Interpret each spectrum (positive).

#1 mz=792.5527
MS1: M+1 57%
81.070 / 0.056 "C6H9+"
95.086 / 0.076 "C7H11+"
109.101 / 0.049 "C8H13+"
184.072 / 0.050
301.229 / 0.071
341.303 / 0.040
495.438 / 0.040
519.443 / 0.069 "C33H59O4+"
575.503 / 0.065 "C37H67O4+"
651.533 / 1.000
Assignment: Fragments are those of a phosphatidylethanolamine. Mass fits PE 40:6, C45H78NO8P, as [M+H]+. Only the total of carbons and double bonds is known. Elutes at 19.8 min. CE 25.

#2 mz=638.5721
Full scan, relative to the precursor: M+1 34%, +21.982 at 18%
81.070 / 0.075 "C6H9+"
83.086 / 0.078 "C6H11+"
95.086 / 0.121 "C7H11+"
102.128 / 0.089 "C6H16N+"
109.101 / 0.059 "C8H13+"
337.271 / 0.323
339.288 / 1.000 "C21H39O3+"
340.292 / 0.104
341.304 / 0.354
603.533 / 0.952
Assignment: [M+NH4]+ of DG 36:2, C39H72O5 (rule-based lipid annotation). Elutes at 19.9 min. CE 25.

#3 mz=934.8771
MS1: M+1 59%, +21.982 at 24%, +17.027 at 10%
81.070 / 0.034
85.102 / 0.047 "C6H13+"
88.112 / 0.049
102.128 / 1.000
577.518 / 0.038
605.550 / 0.105 "C39H73O4+"
607.566 / 0.070 "C39H75O4+"
633.579 / 0.196
635.597 / 0.108 "C41H79O4+"
661.612 / 0.055 "C43H81O4+"
Assignment: The ion is C59H116NO6+. Estimated probability 0.98. Elutes at 20.0 min. CE 25.

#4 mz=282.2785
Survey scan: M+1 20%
81.070 / 0.111 "C6H9+"
83.086 / 0.145 "C6H11+"
95.086 / 0.127 "C7H11+"
97.101 / 0.215 "C7H13+"
111.117 / 0.148 "C8H15+"
135.117 / 0.121 "C10H15+"
149.132 / 0.101 "C11H17+"
247.241 / 0.256 "C18H31+"
265.252 / 0.225
282.278 / 1.000 "C18H36NO+ (precursor)"
Assignment: Lipid FA 18:1 amide (C18H35NO, [M+H]+), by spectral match. Double-bond position and branching are not determined. (fatty acid amide). Elutes at 20.1 min. CE 25.

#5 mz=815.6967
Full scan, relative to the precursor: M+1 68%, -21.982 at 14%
86.097 / 0.032
184.073 / 1.000 "C5H15NO4P+"
185.076 / 0.037
Assignment: Fragments are those of a sphingomyelin. Mass fits SM 42:1;O2, C47H95N2O6P, as [M+H]+. Elutes at 20.5 min. CE 25.

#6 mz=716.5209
87.044 / 0.083 "C4H7O2+"
89.060 / 0.366
123.118 / 0.078
133.086 / 0.361
140.143 / 0.103 "C9H18N+"
356.859 / 0.089
453.018 / 0.087
469.846 / 0.080
575.502 / 1.000 "C37H67O4+"
601.517 / 0.118
Assignment: Lipid: PE 34:2 (C39H74NO8P, [M+H]+). Only the total of carbons and double bonds is known. Elutes at 20.5 min. CE 25.

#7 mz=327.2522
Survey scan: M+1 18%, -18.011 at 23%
81.070 / 0.270 "C6H9+"
83.086 / 0.294 "C6H11+"
89.060 / 0.764
95.086 / 0.403 "C7H11+"
97.102 / 0.308 "C7H13+"
98.984 / 0.330
109.101 / 0.305 "C8H13+"
133.086 / 0.417
217.195 / 0.266 "C16H25+"
327.255 / 1.000 "C19H35O4+ (precursor)"
Assignment: Tentative composition C19H35O4+. Estimated probability 0.87. Elutes at 20.6 min. CE 25.

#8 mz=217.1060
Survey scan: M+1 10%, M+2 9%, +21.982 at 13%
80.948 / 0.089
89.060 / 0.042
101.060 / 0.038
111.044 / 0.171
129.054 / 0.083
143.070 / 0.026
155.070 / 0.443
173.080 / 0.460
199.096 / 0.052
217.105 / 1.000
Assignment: Not annotated. Elutes at 20.8 min. CE 25.

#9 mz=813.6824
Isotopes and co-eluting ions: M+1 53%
86.097 / 0.035
184.073 / 1.000 "C5H15NO4P+"
185.076 / 0.032
Assignment: Lipid: SM 42:2;O2 (C47H93N2O6P, [M+H]+). Elutes at 21.0 min. CE 25.

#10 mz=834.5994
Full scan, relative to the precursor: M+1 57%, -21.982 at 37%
86.097 / 0.051 "C5H12N+"
184.073 / 1.000 "C5H15NO4P+"
834.599 / 0.039 "C48H85NO8P+ (precursor)"
Assignment: Ion C48H85NO8P+, likely [M+H]+ of C48H84NO8P; structure open. Estimated probability 1.00. Elutes at 21.0 min. CE 25.

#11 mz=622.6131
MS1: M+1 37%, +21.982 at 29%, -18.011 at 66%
110.949 / 0.043
146.092 / 0.046
184.073 / 1.000
221.827 / 0.049
264.267 / 0.668
282.278 / 0.078
301.225 / 0.195
604.606 / 0.060 "C40H78NO2+"
Assignment: Head-group and chain ions give ceramide: Cer 18:1;O2/22:0, C40H79NO3, [M+H]+. Elutes at 21.1 min. CE 25.

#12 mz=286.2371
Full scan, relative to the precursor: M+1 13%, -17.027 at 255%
110.957 / 0.106
113.097 / 0.103 "C7H13O+"
130.849 / 0.089
144.921 / 0.091
155.144 / 0.139 "C10H19O+"
205.195 / 0.116 "C15H25+"
223.204 / 0.138
233.190 / 0.142 "C16H25O+"
251.200 / 1.000 "C16H27O2+"
269.210 / 0.659 "C16H29O3+"
Assignment: Ion C16H32NO3+, likely [M+NH4]+ of C16H28O3; structure open. Estimated probability 0.93. Elutes at 21.3 min. CE 25.

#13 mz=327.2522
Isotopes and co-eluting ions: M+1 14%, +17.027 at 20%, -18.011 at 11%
81.070 / 0.355 "C6H9+"
89.060 / 0.365
95.086 / 0.601 "C7H11+"
98.984 / 0.402
109.101 / 0.385 "C8H13+"
133.086 / 0.421
271.226 / 0.470 "C16H31O3+"
301.206 / 0.376
301.246 / 0.392
327.253 / 1.000 "C19H35O4+ (precursor)"
Assignment: The ion is C19H35O4+. Estimated probability 0.98. Elutes at 21.4 min. CE 25.

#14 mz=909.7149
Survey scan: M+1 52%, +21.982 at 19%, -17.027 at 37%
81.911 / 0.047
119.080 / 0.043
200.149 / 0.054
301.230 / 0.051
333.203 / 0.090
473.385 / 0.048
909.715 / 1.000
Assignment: Not annotated. Elutes at 21.9 min. CE 25.

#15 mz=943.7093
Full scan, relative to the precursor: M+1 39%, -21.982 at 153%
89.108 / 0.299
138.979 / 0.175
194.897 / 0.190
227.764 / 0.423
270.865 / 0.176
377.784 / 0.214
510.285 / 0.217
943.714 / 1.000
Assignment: Unknown. Elutes at 22.0 min. CE 25.

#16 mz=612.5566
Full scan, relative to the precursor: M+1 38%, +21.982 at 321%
76.908 / 0.144
101.948 / 0.142
162.811 / 0.166
230.849 / 0.198
313.273 / 0.456 "C19H37O3+"
339.289 / 0.530 "C21H39O3+"
355.067 / 0.152
357.066 / 0.267
521.978 / 0.169
577.517 / 1.000
Assignment: Fragments are those of a diacylglycerol. Mass fits DG 16:0_18:1, C37H70O5, as [M+NH4]+. Elutes at 22.3 min. CE 25.

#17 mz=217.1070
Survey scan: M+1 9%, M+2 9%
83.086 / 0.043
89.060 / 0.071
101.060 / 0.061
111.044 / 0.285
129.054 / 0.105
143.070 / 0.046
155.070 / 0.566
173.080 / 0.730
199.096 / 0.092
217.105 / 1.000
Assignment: Unassigned. Elutes at 22.7 min. CE 25.

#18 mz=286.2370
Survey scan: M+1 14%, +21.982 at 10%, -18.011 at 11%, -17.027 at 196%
81.070 / 0.103 "C6H9+"
121.101 / 0.129 "C9H13+"
141.127 / 0.189 "C9H17O+"
154.920 / 0.112
155.143 / 0.179 "C10H19O+"
205.194 / 0.133
223.204 / 0.117
233.190 / 0.194 "C16H25O+"
251.200 / 1.000 "C16H27O2+"
269.210 / 0.592 "C16H29O3+"
Assignment: Ion C16H32NO3+, likely [M+NH4]+ of C16H28O3; structure open. Estimated probability 0.85. Elutes at 23.0 min. CE 25.

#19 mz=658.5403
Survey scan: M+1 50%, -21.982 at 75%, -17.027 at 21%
89.060 / 0.314
95.086 / 0.174 "C7H11+"
109.102 / 0.101
133.086 / 0.294
301.228 / 0.126
309.992 / 0.096
313.273 / 1.000 "C19H37O3+"
325.159 / 0.099
385.272 / 0.147
623.504 / 0.214 "C41H67O4+"
Assignment: DG 16:0_22:6, C41H68O5, [M+NH4]+; diacylglycerol by its class-specific fragments. Double-bond positions are not determined. Elutes at 23.2 min. CE 25.

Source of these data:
Organism: Mus musculus
MS platform: Thermo Q Exactive Plus Orbitrap
Sample: treatment: 24 h fasting, no NAC; genotype: wild type; material: liver; method: positive mode, reversed phase C18; chromatography: Reversed phase; ACQUITY UPLC CSH C18 (100 x 2.1mm,1.7um)
Dataset: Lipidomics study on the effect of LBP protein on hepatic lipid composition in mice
